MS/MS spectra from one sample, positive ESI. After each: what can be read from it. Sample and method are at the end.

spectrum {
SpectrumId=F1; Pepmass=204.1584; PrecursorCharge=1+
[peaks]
- 109.101 | 999 (C8H13+ loss of C2H9NO3)
- 173.116 | 323 (C9H17O3+ loss of CH5N)
- 137.095 | 118 (C9H13O+ loss of CH9NO2)
- 155.106 | 65 (C9H15O2+ loss of CH7NO)
- 67.054 | 51 (C5H7+ loss of C5H15NO3)
}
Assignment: Ion C10H22NO3+, likely [M+NH4]+ of C10H18O3; structure open. Confidence 0.96. RT = 485 s

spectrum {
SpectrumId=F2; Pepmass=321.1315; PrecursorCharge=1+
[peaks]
- 217.048 | 999 (C12H9O4+ loss of C5H12O2)
- 289.105 | 601 (C16H17O5+ loss of CH4O)
- 321.131 | 395 (C17H21O6+ (precursor))
- 303.157 | 123
- 261.111 | 110 (C15H17O4+ loss of C2H4O2)
- 261.147 | 106
- 215.106 | 99 (C14H15O2+ loss of C3H6O4)
- 173.095 | 93 (C12H13O+ loss of C5H8O5)
- 275.162 | 92
- 243.137 | 90 (C16H19O2+ loss of CH2O4)
- 201.126 | 89 (C14H17O+ loss of C3H4O5)
- 201.090 | 86 (C13H13O2+ loss of C4H8O4)
- 91.054 | 82 (C7H7+)
- 229.120 | 80 (C15H17O2+ loss of C2H4O4)
- 243.100 | 76 (C15H15O3+ loss of C2H6O3)
- 289.141 | 74
- 55.054 | 73 (C4H7+)
- 187.110 | 72 (C13H15O+ loss of C4H6O5)
}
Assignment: Ion C17H21O6+, likely [M+H]+ of C17H20O6; structure open. Confidence 0.93. RT = 485 s

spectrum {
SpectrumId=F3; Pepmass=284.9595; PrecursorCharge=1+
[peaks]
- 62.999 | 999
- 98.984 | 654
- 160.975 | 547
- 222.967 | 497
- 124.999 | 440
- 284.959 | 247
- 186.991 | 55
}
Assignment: Level 2: Tris(2-chloroethyl) phosphate | C6H12Cl3O4P | [M+H]+ | O=P(OCCCl)(OCCCl)OCCCl. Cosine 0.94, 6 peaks. RT = 486 s

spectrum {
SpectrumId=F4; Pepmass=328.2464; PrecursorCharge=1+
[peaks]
- 158.117 | 999 (C8H16NO2+ loss of C10H18O2)
- 328.246 | 909 (C18H34NO4+ (precursor))
- 176.127 | 506 (C8H18NO3+ loss of C10H16O)
- 140.106 | 449 (C8H14NO+ loss of C10H20O3)
- 141.090 | 284
- 123.080 | 224 (C8H11O+)
- 95.085 | 191
- 98.096 | 145
- 311.220 | 100
- 81.069 | 83
- 99.080 | 73
- 98.059 | 65
- 112.111 | 59 (C7H14N+)
- 88.039 | 47
- 116.106 | 42 (C6H14NO+)
- 135.116 | 41 (C10H15+ loss of C8H19NO4)
- 69.070 | 41
- 84.044 | 41
}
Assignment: Level 3: C18H33NO4 | [M+H]+ | CC(C)CC1NC(=O)CCCCCCCC(C)OC(=O)CC1O or isomer. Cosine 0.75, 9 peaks. RT = 487 s

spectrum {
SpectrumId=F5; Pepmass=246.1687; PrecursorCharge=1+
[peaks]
- 179.106 | 999 (C11H15O2+ loss of CH9NO2)
- 211.132 | 500 (C12H19O3+ loss of H2O + NH3)
- 151.111 | 375 (C10H15O+ loss of C2H9NO3)
- 133.100 | 212 (C10H13+ loss of C2H11NO4)
- 229.142 | 173 (C12H21O4+ loss of NH3)
- 183.137 | 108 (C11H19O2+ loss of CH5NO2)
- 215.127 | 101 (C11H19O4+ loss of CH5N)
- 197.116 | 74 (C11H17O3+ loss of CH7NO)
- 161.095 | 68 (C11H13O+ loss of CH11NO3)
- 190.049 | 46
- 109.101 | 44 (C8H13+ loss of C4H11NO4)
}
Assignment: Ion C12H24NO4+, likely [M+NH4]+ of C12H20O4; structure open. Confidence 0.99. RT = 487 s

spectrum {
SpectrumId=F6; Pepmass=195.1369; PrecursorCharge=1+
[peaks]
- 121.100 | 999 (C9H13+ loss of C3H6O2)
- 135.080 | 977 (C9H11O+ loss of C3H8O)
- 195.137 | 878 (C12H19O2+ (precursor))
- 107.085 | 875 (C8H11+ loss of C4H8O2)
- 135.116 | 830 (C10H15+ loss of C2H4O2)
- 93.069 | 576 (C7H9+ loss of C5H10O2)
- 177.126 | 500 (C12H17O+ loss of H2O)
- 153.090 | 447 (C9H13O2+ loss of C3H6)
- 149.132 | 404 (C11H17+ loss of CH2O2)
- 149.095 | 379 (C10H13O+ loss of C2H6O)
- 71.049 | 354 (C4H7O+ loss of C8H12O)
- 137.095 | 344 (C9H13O+ loss of C3H6O)
- 69.070 | 339 (C5H9+ loss of C7H10O2)
- 121.064 | 302 (C8H9O+ loss of C4H10O)
- 95.049 | 300 (C6H7O+ loss of C6H12O)
- 119.085 | 263 (C9H11+ loss of C3H8O2)
- 153.126 | 261 (C10H17O+ loss of C2H2O)
- 111.080 | 255 (C7H11O+ loss of C5H8O)
}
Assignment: Composition C12H19O2+; not identified further. Confidence 1.00. RT = 488 s

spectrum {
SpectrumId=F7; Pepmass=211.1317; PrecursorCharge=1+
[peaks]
- 179.106 | 999 (C11H15O2+ loss of CH4O)
- 151.111 | 607 (C10H15O+ loss of C2H4O2)
- 133.100 | 576 (C10H13+ loss of C2H6O3)
- 211.131 | 265 (C12H19O3+ (precursor))
- 161.095 | 190 (C11H13O+ loss of CH6O2)
- 105.069 | 123 (C8H9+ loss of C4H10O3)
- 119.085 | 109 (C9H11+ loss of C3H8O3)
- 183.137 | 98
- 107.085 | 93 (C8H11+ loss of C4H8O3)
- 137.095 | 74 (C9H13O+ loss of C3H6O2)
- 81.069 | 70 (C6H9+ loss of C6H10O3)
- 93.069 | 65 (C7H9+ loss of C5H10O3)
- 165.127 | 62 (C11H17O+ loss of CH2O2)
- 109.101 | 61 (C8H13+ loss of C4H6O3)
- 91.054 | 60 (C7H7+ loss of C5H12O3)
- 147.116 | 60 (C11H15+ loss of CH2O2 + H2O)
- 95.085 | 52 (C7H11+ loss of C5H8O3)
- 97.064 | 45 (C6H9O+ loss of C6H10O2)
}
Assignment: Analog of Methyl jasmonate (CCC=CCC1C(=O)CCC1CC(=O)OC); mass difference -14.0157, -CH2. Formula C12H18O3, [M+H]+. Most simply one CH2 fewer (demethylated form or lower homolog), position undetermined. The formula is firmer than the structure. Co-elutes with F5, which gives this ion as a fragment: possibly formed in the source. RT = 488 s

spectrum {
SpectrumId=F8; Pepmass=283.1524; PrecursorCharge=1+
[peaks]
- 177.090 | 999 (C11H13O2+ loss of C4H10O3)
- 251.126 | 767 (C14H19O4+ loss of CH4O)
- 191.105 | 670 (C12H15O2+ loss of C3H8O3)
- 219.100 | 616 (C13H15O3+ loss of C2H8O2)
- 209.115 | 522 (C12H17O3+ loss of C3H6O2)
- 173.095 | 380 (C12H13O+ loss of C3H10O4)
- 149.095 | 333 (C10H13O+ loss of C5H10O4)
- 205.121 | 326 (C13H17O2+ loss of C2H6O3)
- 167.069 | 249 (C9H11O3+ loss of C6H12O2)
- 95.049 | 235 (C6H7O+ loss of C9H16O4)
- 145.100 | 227 (C11H13+ loss of C4H10O5)
- 223.129 | 226
- 135.080 | 224 (C9H11O+ loss of C6H12O4)
- 131.085 | 223 (C10H11+ loss of C5H12O5)
- 233.116 | 192 (C14H17O3+ loss of CH6O2)
- 123.080 | 170 (C8H11O+ loss of C7H12O4)
- 201.090 | 157 (C13H13O2+ loss of C2H10O3)
- 107.048 | 145 (C7H7O+ loss of C8H16O4)
}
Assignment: Ion C15H23O5+, likely [M+H]+ of C15H22O5; structure open. Confidence 0.91. RT = 488 s

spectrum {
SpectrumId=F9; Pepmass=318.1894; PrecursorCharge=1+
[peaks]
- 251.126 | 999 (C14H19O4+ loss of CH9NO2)
- 191.105 | 315 (C12H15O2+ loss of C3H13NO4)
- 209.116 | 294 (C12H17O3+ loss of C3H11NO3)
- 219.100 | 272 (C13H15O3+ loss of C2H13NO3)
- 177.090 | 238
- 237.111 | 157 (C13H17O4+ loss of C2H11NO2)
- 195.100 | 101
- 283.153 | 90 (C15H23O5+ loss of H2O + NH3)
- 173.095 | 77 (C12H13O+ loss of C3H15NO5)
- 223.131 | 58 (C13H19O3+ loss of C2H9NO3)
- 269.137 | 58 (C14H21O5+ loss of CH7NO)
- 163.111 | 57 (C11H15O+ loss of C4H13NO5)
- 205.121 | 49 (C13H17O2+ loss of C2H11NO4)
- 95.049 | 45 (C6H7O+)
}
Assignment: Ion C15H28NO6+, likely [M+NH4]+ of C15H24O6; structure open. Confidence 0.99. RT = 489 s

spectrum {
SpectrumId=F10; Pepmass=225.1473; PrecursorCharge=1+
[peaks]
- 123.116 | 999 (C9H15+ loss of C4H6O3)
- 85.028 | 861 (C4H5O2+ loss of C9H16O)
- 147.116 | 774 (C11H15+ loss of C2H6O3)
- 193.121 | 652 (C12H17O2+ loss of CH4O)
- 207.137 | 576 (C13H19O2+ loss of H2O)
- 119.085 | 459 (C9H11+ loss of C4H10O3)
- 165.126 | 457 (C11H17O+ loss of C2H4O2)
- 165.090 | 439 (C10H13O2+ loss of C3H8O)
- 95.085 | 397 (C7H11+ loss of C6H10O3)
- 81.069 | 390 (C6H9+ loss of C7H12O3)
- 225.147 | 385 (C13H21O3+ (precursor))
- 109.064 | 381 (C7H9O+ loss of C6H12O2)
- 109.101 | 365 (C8H13+ loss of C5H8O3)
- 105.069 | 329 (C8H9+ loss of C5H12O3)
- 123.080 | 324 (C8H11O+ loss of C5H10O2)
- 147.079 | 298 (C10H11O+ loss of C3H10O2)
- 161.132 | 297 (C12H17+ loss of CH2O2 + H2O)
- 121.100 | 285 (C9H13+ loss of C4H8O3)
}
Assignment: Ion C13H21O3+, likely [M+H]+ of C13H20O3; structure open. Confidence 0.85. RT = 489 s.
Possible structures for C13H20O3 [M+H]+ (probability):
Methyl jasmonate, CCC=CCC1C(=O)CCC1CC(=O)OC, p=0.44
methyl (E)-4-oxo-4-(1,2,2-trimethylcyclopentyl)but-2-enoate, COC(=O)C=CC(=O)C1(C)CCCC1(C)C, p=0.04
not listed, p=0.52

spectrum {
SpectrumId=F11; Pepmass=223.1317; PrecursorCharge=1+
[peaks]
- 177.126 | 999 (C12H17O+ loss of CH2O2)
- 223.131 | 991 (C13H19O3+ (precursor))
- 163.111 | 964 (C11H15O+ loss of C2H4O2)
- 153.126 | 845 (C10H17O+ loss of C3H2O2)
- 191.105 | 837 (C12H15O2+ loss of CH4O)
- 205.121 | 624 (C13H17O2+ loss of H2O)
- 163.074 | 561 (C10H11O2+ loss of C3H8O)
- 107.085 | 525 (C8H11+ loss of C5H8O3)
- 145.100 | 461 (C11H13+ loss of C2H6O3)
- 93.069 | 456 (C7H9+ loss of C6H10O3)
- 135.080 | 439 (C9H11O+ loss of C4H8O2)
- 135.116 | 427 (C10H15+ loss of C3H4O3)
- 149.095 | 414 (C10H13O+ loss of C3H6O2)
- 97.064 | 413 (C6H9O+ loss of C7H10O2)
- 121.100 | 378 (C9H13+ loss of C4H6O3)
- 159.116 | 349 (C12H15+ loss of CH2O2 + H2O)
- 81.069 | 348 (C6H9+ loss of C7H10O3)
- 83.049 | 333 (C5H7O+ loss of C8H12O2)
}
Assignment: Composition C13H19O3+; not identified further. Possibly formed in the source. Confidence 0.99. RT = 489 s

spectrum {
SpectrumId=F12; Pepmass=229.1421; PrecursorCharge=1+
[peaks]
- 179.105 | 999 (C11H15O2+ loss of CH6O2)
- 151.111 | 580 (C10H15O+ loss of C2H6O3)
- 133.100 | 412 (C10H13+ loss of C2H8O4)
- 211.131 | 199 (C12H19O3+ loss of H2O)
- 161.095 | 99 (C11H13O+ loss of CH8O3)
- 109.101 | 96 (C8H13+ loss of C4H8O4)
- 137.059 | 73
- 183.137 | 68 (C11H19O2+ loss of CH2O2)
- 109.064 | 57 (C7H9O+ loss of C5H12O3)
- 215.127 | 56 (C11H19O4+ loss of CH2)
- 107.085 | 55 (C8H11+ loss of C4H10O4)
- 81.069 | 52 (C6H9+ loss of C6H12O4)
- 119.085 | 51 (C9H11+ loss of C3H10O4)
- 105.069 | 41 (C8H9+ loss of C4H12O4)
- 123.116 | 40 (C9H15+ loss of C3H6O4)
}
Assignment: Composition C12H21O4+; not identified further. Confidence 1.00. RT = 490 s

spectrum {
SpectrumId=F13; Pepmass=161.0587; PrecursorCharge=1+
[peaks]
- 105.033 | 999 (C7H5O+ loss of C3H4O)
- 133.064 | 760 (C9H9O+ loss of CO)
- 161.059 | 626 (C10H9O2+ (precursor))
- 115.054 | 189 (C9H7+ loss of CH2O2)
- 105.069 | 155 (C8H9+ loss of C2O2)
- 117.069 | 97 (C9H9+ loss of CO2)
- 133.100 | 86
- 119.085 | 69
- 91.054 | 42 (C7H7+ loss of C3H2O2)
}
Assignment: Composition C10H9O2+; not identified further. Confidence 1.00. RT = 490 s

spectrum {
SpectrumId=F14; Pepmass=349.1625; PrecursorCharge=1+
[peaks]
- 349.161 | 999 (C19H25O6+ (precursor))
- 271.131 | 436 (C17H19O3+ loss of C2H6O3)
- 243.136 | 408 (C16H19O2+ loss of C3H6O4)
- 229.120 | 352 (C15H17O2+ loss of C4H8O4)
- 303.157 | 344 (C18H23O4+ loss of CH2O2)
- 331.151 | 336 (C19H23O5+ loss of H2O)
- 289.142 | 323 (C17H21O4+ loss of C2H4O2)
- 285.147 | 314 (C18H21O3+ loss of CH2O2 + H2O)
- 317.136 | 309 (C18H21O5+ loss of CH4O)
- 215.106 | 297 (C14H15O2+ loss of C5H10O4)
- 257.116 | 274 (C16H17O3+ loss of C3H8O3)
- 225.126 | 254 (C16H17O+ loss of C3H8O5)
- 157.100 | 248 (C12H13+ loss of C7H12O6)
- 243.100 | 245 (C15H15O3+ loss of C4H10O3)
- 331.189 | 243
- 173.095 | 239 (C12H13O+ loss of C7H12O5)
- 201.126 | 239 (C14H17O+ loss of C5H8O5)
- 211.111 | 238 (C15H15O+ loss of C4H10O5)
}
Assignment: Composition C19H25O6+; not identified further. Confidence 1.00. RT = 490 s

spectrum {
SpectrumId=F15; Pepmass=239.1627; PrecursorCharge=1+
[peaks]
- 239.162 | 999 (C14H23O3+ (precursor))
- 211.168 | 686 (C13H23O2+ loss of CO)
- 59.049 | 617 (C3H7O+ loss of C11H16O2)
- 105.033 | 548 (C7H5O+ loss of C7H18O2)
- 163.074 | 456
- 57.033 | 434 (C3H5O+ loss of C11H18O2)
- 179.105 | 383 (C11H15O2+ loss of C3H8O)
- 121.100 | 362 (C9H13+ loss of C5H10O3)
- 133.100 | 351 (C10H13+ loss of C4H10O3)
- 119.085 | 349 (C9H11+ loss of C5H12O3)
- 175.147 | 348 (C13H19+ loss of CH2O2 + H2O)
- 81.069 | 320 (C6H9+ loss of C8H14O3)
- 135.116 | 283 (C10H15+ loss of C4H8O3)
- 123.080 | 281 (C8H11O+ loss of C6H12O2)
- 95.085 | 278 (C7H11+ loss of C7H12O3)
- 107.085 | 251 (C8H11+ loss of C6H12O3)
- 93.069 | 248 (C7H9+ loss of C7H14O3)
- 105.069 | 235 (C8H9+ loss of C6H14O3)
}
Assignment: Composition C14H23O3+; not identified further. Confidence 0.99. RT = 491 s

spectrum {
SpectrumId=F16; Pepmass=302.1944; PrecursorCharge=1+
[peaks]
- 235.131 | 999 (C14H19O3+ loss of CH9NO2)
- 253.142 | 919 (C14H21O4+ loss of CH7NO)
- 217.121 | 354 (C14H17O2+ loss of CH11NO3)
- 207.137 | 259 (C13H19O2+ loss of C2H9NO3)
- 189.126 | 146 (C13H17O+ loss of C2H11NO4)
- 121.100 | 121 (C9H13+ loss of C6H15NO5)
- 115.038 | 85 (C5H7O3+ loss of C10H21NO2)
- 95.085 | 78 (C7H11+)
- 135.116 | 77 (C10H15+ loss of C5H13NO5)
- 123.080 | 76 (C8H11O+ loss of C7H17NO4)
- 199.110 | 73 (C14H15O+ loss of CH13NO4)
- 175.111 | 72 (C12H15O+ loss of C3H13NO4)
- 118.086 | 70
- 119.085 | 65 (C9H11+ loss of C6H17NO5)
- 193.121 | 60 (C12H17O2+ loss of C3H11NO3)
- 81.069 | 59 (C6H9+)
- 171.116 | 56 (C13H15+ loss of C2H13NO5)
- 147.116 | 56 (C11H15+ loss of C4H13NO5)
}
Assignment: Ion C15H28NO5+, likely [M+NH4]+ of C15H24O5; structure open. Confidence 0.98. RT = 493 s

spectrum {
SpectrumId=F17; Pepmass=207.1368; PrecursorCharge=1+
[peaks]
- 207.137 | 999 (C13H19O2+ (precursor))
- 147.116 | 651 (C11H15+ loss of C2H4O2)
- 109.064 | 632 (C7H9O+ loss of C6H10O)
- 189.126 | 547 (C13H17O+ loss of H2O)
- 119.085 | 546 (C9H11+ loss of C4H8O2)
- 111.080 | 526 (C7H11O+ loss of C6H8O)
- 147.080 | 452 (C10H11O+ loss of C3H8O)
- 133.100 | 389 (C10H13+ loss of C3H6O2)
- 161.131 | 342 (C12H17+ loss of CH2O2)
- 165.126 | 339 (C11H17O+ loss of C2H2O)
- 149.095 | 306 (C10H13O+ loss of C3H6O)
- 171.116 | 277 (C13H15+ loss of 2 H2O)
- 107.085 | 273 (C8H11+ loss of C5H8O2)
- 105.069 | 272 (C8H9+ loss of C5H10O2)
- 161.095 | 249 (C11H13O+ loss of C2H6O)
- 151.074 | 238 (C9H11O2+ loss of C4H8)
- 121.100 | 235 (C9H13+ loss of C4H6O2)
- 123.080 | 230 (C8H11O+ loss of C5H8O)
}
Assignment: Composition C13H19O2+; not identified further. Confidence 1.00. RT = 494 s

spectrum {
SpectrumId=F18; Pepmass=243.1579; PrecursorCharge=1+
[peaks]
- 95.049 | 999 (C6H7O+ loss of C7H16O3)
- 211.131 | 932 (C12H19O3+ loss of CH4O)
- 193.121 | 678 (C12H17O2+ loss of CH6O2)
- 147.116 | 312 (C11H15+ loss of C2H8O4)
- 99.043 | 229 (C5H7O2+ loss of C8H16O2)
- 165.126 | 187 (C11H17O+ loss of C2H6O3)
- 107.085 | 185 (C8H11+ loss of C5H12O4)
- 151.111 | 158 (C10H15O+ loss of C3H8O3)
- 133.100 | 150 (C10H13+ loss of C3H10O4)
- 105.069 | 139 (C8H9+ loss of C5H14O4)
- 109.064 | 102 (C7H9O+ loss of C6H14O3)
- 175.111 | 100 (C12H15O+ loss of CH8O3)
- 135.080 | 97
- 225.147 | 94 (C13H21O3+ loss of H2O)
- 91.054 | 85 (C7H7+ loss of C6H16O4)
- 183.116 | 84
- 197.131 | 79
- 81.069 | 77 (C6H9+ loss of C7H14O4)
}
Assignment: Composition C13H23O4+; not identified further. Confidence 1.00. RT = 494 s

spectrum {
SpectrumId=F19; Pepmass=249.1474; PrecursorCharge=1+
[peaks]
- 249.146 | 999 (C15H21O3+ (precursor))
- 119.085 | 404 (C9H11+ loss of C6H10O3)
- 203.142 | 334 (C14H19O+ loss of CH2O2)
- 189.126 | 270 (C13H17O+ loss of C2H4O2)
- 189.090 | 262 (C12H13O2+ loss of C3H8O)
- 175.111 | 198 (C12H15O+ loss of C3H6O2)
- 95.048 | 195 (C6H7O+ loss of C9H14O2)
- 161.095 | 195 (C11H13O+ loss of C4H8O2)
- 231.136 | 192 (C15H19O2+ loss of H2O)
- 165.090 | 187 (C10H13O2+ loss of C5H8O)
- 207.136 | 177 (C13H19O2+ loss of C2H2O)
- 133.100 | 164 (C10H13+ loss of C5H8O3)
- 147.116 | 151 (C11H15+ loss of C4H6O3)
- 175.074 | 138 (C11H11O2+ loss of C4H10O)
- 161.131 | 136 (C12H17+ loss of C3H4O3)
- 111.043 | 134 (C6H7O2+ loss of C9H14O)
- 147.079 | 130 (C10H11O+ loss of C5H10O2)
- 217.084 | 119
}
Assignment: Composition C15H21O3+; not identified further. Confidence 1.00. RT = 496 s

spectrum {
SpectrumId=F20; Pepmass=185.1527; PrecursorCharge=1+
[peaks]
- 109.101 | 999 (C8H13+ loss of C3H8O2)
- 67.054 | 554 (C5H7+ loss of C6H14O2)
- 185.152 | 462 (C11H21O2+ (precursor))
- 107.085 | 377 (C8H11+ loss of C3H10O2)
- 149.132 | 372 (C11H17+ loss of 2 H2O)
- 93.069 | 346 (C7H9+ loss of C4H12O2)
- 69.070 | 290 (C5H9+ loss of C6H12O2)
- 71.049 | 289 (C4H7O+ loss of C7H14O)
- 81.069 | 279 (C6H9+ loss of C5H12O2)
- 85.064 | 242 (C5H9O+ loss of C6H12O)
- 83.085 | 239 (C6H11+ loss of C5H10O2)
- 121.100 | 182 (C9H13+ loss of C2H8O2)
- 123.116 | 112 (C9H15+ loss of C2H6O2)
- 95.085 | 111 (C7H11+ loss of C4H10O2)
- 97.101 | 107 (C7H13+ loss of C4H8O2)
- 125.095 | 107 (C8H13O+ loss of C3H8O)
- 97.064 | 99 (C6H9O+ loss of C5H12O)
- 55.054 | 96 (C4H7+ loss of C7H14O2)
}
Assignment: Ion C11H21O2+, likely [M+H]+ of C11H20O2; structure open. Confidence 0.93. RT = 496 s

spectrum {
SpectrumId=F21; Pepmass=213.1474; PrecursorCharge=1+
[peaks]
- 83.085 | 999 (C6H11+ loss of C6H10O3)
- 69.070 | 934 (C5H9+ loss of C7H12O3)
- 149.132 | 739 (C11H17+ loss of CH2O2 + H2O)
- 93.069 | 726 (C7H9+ loss of C5H12O3)
- 107.085 | 696 (C8H11+ loss of C4H10O3)
- 81.069 | 569 (C6H9+ loss of C6H12O3)
- 153.090 | 532 (C9H13O2+ loss of C3H8O)
- 95.085 | 413 (C7H11+ loss of C5H10O3)
- 97.064 | 408 (C6H9O+ loss of C6H12O2)
- 55.054 | 403 (C4H7+ loss of C8H14O3)
- 67.054 | 366 (C5H7+ loss of C7H14O3)
- 111.080 | 351 (C7H11O+ loss of C5H10O2)
- 125.095 | 307 (C8H13O+ loss of C4H8O2)
- 139.075 | 296 (C8H11O2+ loss of C4H10O)
- 121.100 | 287 (C9H13+ loss of C3H8O3)
- 109.101 | 242 (C8H13+ loss of C4H8O3)
- 135.080 | 238 (C9H11O+ loss of C3H10O2)
- 97.101 | 224 (C7H13+ loss of C5H8O3)
}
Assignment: Composition C12H21O3+; not identified further. Confidence 1.00. RT = 497 s

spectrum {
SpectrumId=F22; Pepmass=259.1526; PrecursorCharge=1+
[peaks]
- 111.043 | 999 (C6H7O2+ loss of C7H16O3)
- 149.095 | 853 (C10H13O+ loss of C3H10O4)
- 195.100 | 607 (C11H15O3+ loss of C2H8O2)
- 121.100 | 224 (C9H13+ loss of C4H10O5)
- 177.090 | 164 (C11H13O2+ loss of C2H10O3)
- 131.085 | 155 (C10H11+ loss of C3H12O5)
- 181.121 | 152 (C11H17O2+ loss of C2H6O3)
- 107.085 | 144 (C8H11+ loss of C5H12O5)
- 199.110 | 94
- 227.125 | 93
- 171.116 | 80
- 185.131 | 60
- 157.100 | 59 (C12H13+ loss of CH10O5)
- 213.127 | 55
- 185.095 | 53
- 199.147 | 52
- 93.069 | 52 (C7H9+ loss of C6H14O5)
- 67.054 | 49 (C5H7+ loss of C8H16O5)
}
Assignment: Ion C13H23O5+, likely [M+H]+ of C13H22O5; structure open. Likely class: Fatty Acyls. Confidence 1.00. RT = 498 s.
Possible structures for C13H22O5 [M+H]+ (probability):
dimethyl 6-oxoundecanedioate, COC(=O)CCCCC(=O)CCCCC(=O)OC, p=0.13
not listed, p=0.87

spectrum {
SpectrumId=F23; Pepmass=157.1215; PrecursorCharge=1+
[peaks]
- 157.121 | 999 (C9H17O2+ (precursor))
- 85.101 | 229 (C6H13+ loss of C3H4O2)
- 69.070 | 130 (C5H9+ loss of C4H8O2)
- 113.095 | 95 (C7H13O+ loss of C2H4O)
- 57.070 | 95 (C4H9+ loss of C5H8O2)
- 97.101 | 60 (C7H13+ loss of C2H4O2)
- 95.085 | 51 (C7H11+ loss of C2H6O2)
- 97.064 | 48 (C6H9O+ loss of C3H8O)
- 142.077 | 46
- 55.054 | 31 (C4H7+ loss of C5H10O2)
- 111.080 | 27 (C7H11O+ loss of C2H6O)
- 129.069 | 26
- 73.028 | 22 (C3H5O2+ loss of C6H12)
- 79.054 | 22 (C6H7+ loss of C3H10O2)
- 83.085 | 14 (C6H11+ loss of C3H6O2)
- 93.069 | 13 (C7H9+ loss of C2H8O2)
- 87.043 | 13 (C4H7O2+ loss of C5H10)
- 81.069 | 11 (C6H9+ loss of C3H8O2)
}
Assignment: Composition C9H17O2+; not identified further. Confidence 1.00. RT = 502 s

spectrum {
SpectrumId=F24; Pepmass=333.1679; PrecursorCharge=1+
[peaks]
- 333.167 | 999 (C19H25O5+ (precursor))
- 273.147 | 379 (C17H21O3+ loss of C2H4O2)
- 287.163 | 354 (C18H23O3+ loss of CH2O2)
- 315.157 | 325 (C19H23O4+ loss of H2O)
- 213.126 | 321 (C15H17O+ loss of C4H8O4)
- 255.136 | 292 (C17H19O2+ loss of C2H6O3)
- 227.141 | 287 (C16H19O+ loss of C3H6O4)
- 273.111 | 285 (C16H17O4+ loss of C3H8O)
- 227.106 | 265 (C15H15O2+ loss of C4H10O3)
- 245.153 | 260 (C16H21O2+ loss of C3H4O3)
- 171.116 | 246 (C13H15+ loss of C6H10O5)
- 199.111 | 242 (C14H15O+ loss of C5H10O4)
- 301.142 | 233 (C18H21O4+ loss of CH4O)
- 241.121 | 232 (C16H17O2+ loss of C3H8O3)
- 245.115 | 222 (C15H17O3+ loss of C4H8O2)
- 185.131 | 216 (C14H17+ loss of C5H8O5)
- 145.100 | 211 (C11H13+ loss of C8H12O5)
- 213.090 | 208 (C14H13O2+ loss of C5H12O3)
}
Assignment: Composition C19H25O5+; not identified further. Confidence 1.00. RT = 504 s

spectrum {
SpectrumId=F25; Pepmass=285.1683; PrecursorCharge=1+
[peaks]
- 207.137 | 999 (C13H19O2+ loss of C2H6O3)
- 249.147 | 740 (C15H21O3+ loss of 2 H2O)
- 235.131 | 648 (C14H19O3+ loss of CH6O2)
- 217.121 | 504 (C14H17O2+ loss of CH8O3)
- 253.142 | 504 (C14H21O4+ loss of CH4O)
- 189.126 | 445 (C13H17O+ loss of C2H8O4)
- 123.043 | 427 (C7H7O2+ loss of C8H18O3)
- 193.085 | 418
- 165.090 | 387 (C10H13O2+ loss of C5H12O3)
- 139.075 | 370 (C8H11O2+ loss of C7H14O3)
- 171.116 | 354 (C13H15+ loss of C2H10O5)
- 147.116 | 304 (C11H15+ loss of C4H10O5)
- 119.085 | 265 (C9H11+ loss of C6H14O5)
- 113.059 | 264 (C6H9O2+ loss of C9H16O3)
- 225.129 | 263
- 285.169 | 259 (C15H25O5+ (precursor))
- 57.070 | 236 (C4H9+)
- 95.085 | 232 (C7H11+ loss of C8H14O5)
}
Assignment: Ion C15H25O5+, likely [M+H]+ of C15H24O5; structure open. Confidence 0.92. RT = 505 s

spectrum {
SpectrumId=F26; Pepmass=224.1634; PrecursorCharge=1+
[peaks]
- 224.163 | 999 (C13H22NO2+ (precursor))
- 206.153 | 637 (C13H20NO+ loss of H2O)
- 164.106 | 189 (C10H14NO+ loss of C3H8O)
- 178.121 | 36 (C11H16NO+ loss of C2H6O)
- 152.106 | 33 (C9H14NO+ loss of C4H8O)
- 150.090 | 29
- 200.972 | 28
- 155.974 | 28
- 177.955 | 27
- 163.098 | 26
}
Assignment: Ion C13H22NO2+, likely [M+H]+ of C13H21NO2; structure open. Confidence 0.86. RT = 507 s

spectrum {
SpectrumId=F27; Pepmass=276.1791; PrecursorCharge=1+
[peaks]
- 195.100 | 999 (C11H15O3+ loss of C2H11NO2)
- 227.126 | 618 (C12H19O4+ loss of CH7NO)
- 213.111 | 566 (C11H17O4+ loss of C2H9NO)
- 149.095 | 320 (C10H13O+ loss of C3H13NO4)
- 153.090 | 313
- 167.106 | 258 (C10H15O2+ loss of C3H11NO3)
- 131.085 | 250 (C10H11+ loss of C3H15NO5)
- 181.121 | 232 (C11H17O2+ loss of C2H9NO3)
- 121.100 | 150 (C9H13+ loss of C4H13NO5)
- 107.085 | 104 (C8H11+ loss of C5H15NO5)
- 139.111 | 91 (C9H15O+ loss of C4H11NO4)
- 133.100 | 79 (C10H13+ loss of C3H13NO5)
- 125.096 | 62 (C8H13O+ loss of C5H13NO4)
- 91.054 | 56 (C7H7+ loss of C6H19NO5)
- 109.101 | 54 (C8H13+ loss of C5H13NO5)
- 177.090 | 54 (C11H13O2+ loss of C2H13NO3)
- 67.054 | 53 (C5H7+)
- 81.069 | 47 (C6H9+ loss of C7H17NO5)
}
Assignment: Ion C13H26NO5+, likely [M+NH4]+ of C13H22O5; structure open. Confidence 0.95. RT = 508 s.
Possible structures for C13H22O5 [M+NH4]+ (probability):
dimethyl 4-oxoundecanedioate, COC(=O)CCCCCCC(=O)CCC(=O)OC, p=0.43
dimethyl 6-oxoundecanedioate, COC(=O)CCCCC(=O)CCCCC(=O)OC, p=0.09
dimethyl 5-oxoundecanedioate, COC(=O)CCCCCC(=O)CCCC(=O)OC, p=0.06
dimethyl 2-(4-oxobutyl)heptanedioate, COC(=O)CCCCC(CCCC=O)C(=O)OC, p=0.06
not listed, p=0.36

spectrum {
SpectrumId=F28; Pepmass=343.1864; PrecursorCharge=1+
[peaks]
- 57.070 | 999 (C4H9+)
- 101.095 | 482 (C6H13O+)
- 98.984 | 467 (H4O4P+)
- 243.098 | 461 (C8H20O6P+ loss of C6H12O)
- 143.010 | 424 (C2H8O5P+)
- 55.054 | 382 (C4H7+)
- 83.085 | 330 (C6H11+)
- 343.187 | 186 (C14H32O7P+ (precursor))
- 124.999 | 140 (C2H6O4P+)
- 199.072 | 140 (C6H16O5P+ loss of C8H16O2)
- 283.132 | 73
- 59.049 | 72 (C3H7O+)
- 297.146 | 68 (C12H26O6P+ loss of C2H6O)
- 89.059 | 68 (C4H9O2+)
- 283.167 | 65 (C12H28O5P+ loss of C2H4O2)
- 209.131 | 55
- 223.111 | 53
- 325.178 | 51 (C14H30O6P+ loss of H2O)
}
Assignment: Ion C14H32O7P+, likely [M+H]+ of C14H31O7P; structure open. Confidence 0.93. RT = 508 s.
Possible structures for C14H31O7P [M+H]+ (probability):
bis(2-butoxyethyl) 2-hydroxyethyl phosphate, CCCCOCCOP(=O)(OCCO)OCCOCCCC, p=0.30
CCCCOCCOCCOP(=O)(O)OCCOCCCC (in silico), p=0.11
not listed, p=0.59

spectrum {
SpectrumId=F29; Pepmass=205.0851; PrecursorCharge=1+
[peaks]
- 149.022 | 999 (C8H5O3+ loss of C4H8)
- 145.100 | 106
- 56.965 | 78
- 57.070 | 72 (C4H9+ loss of C8H4O3)
- 205.084 | 70 (C12H13O3+ (precursor))
- 159.116 | 67
- 85.028 | 52 (C4H5O2+ loss of C8H8O)
- 163.111 | 48
- 131.085 | 47 (C10H11+ loss of C2H2O3)
}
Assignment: Composition C12H13O3+; not identified further. Confidence 1.00. RT = 512 s

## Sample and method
Source given for the study: environmental samples
Material: algae extract 5% in marine DOM
Method: laboratory 16
Extract: PPL solid-phase extraction
Dataset: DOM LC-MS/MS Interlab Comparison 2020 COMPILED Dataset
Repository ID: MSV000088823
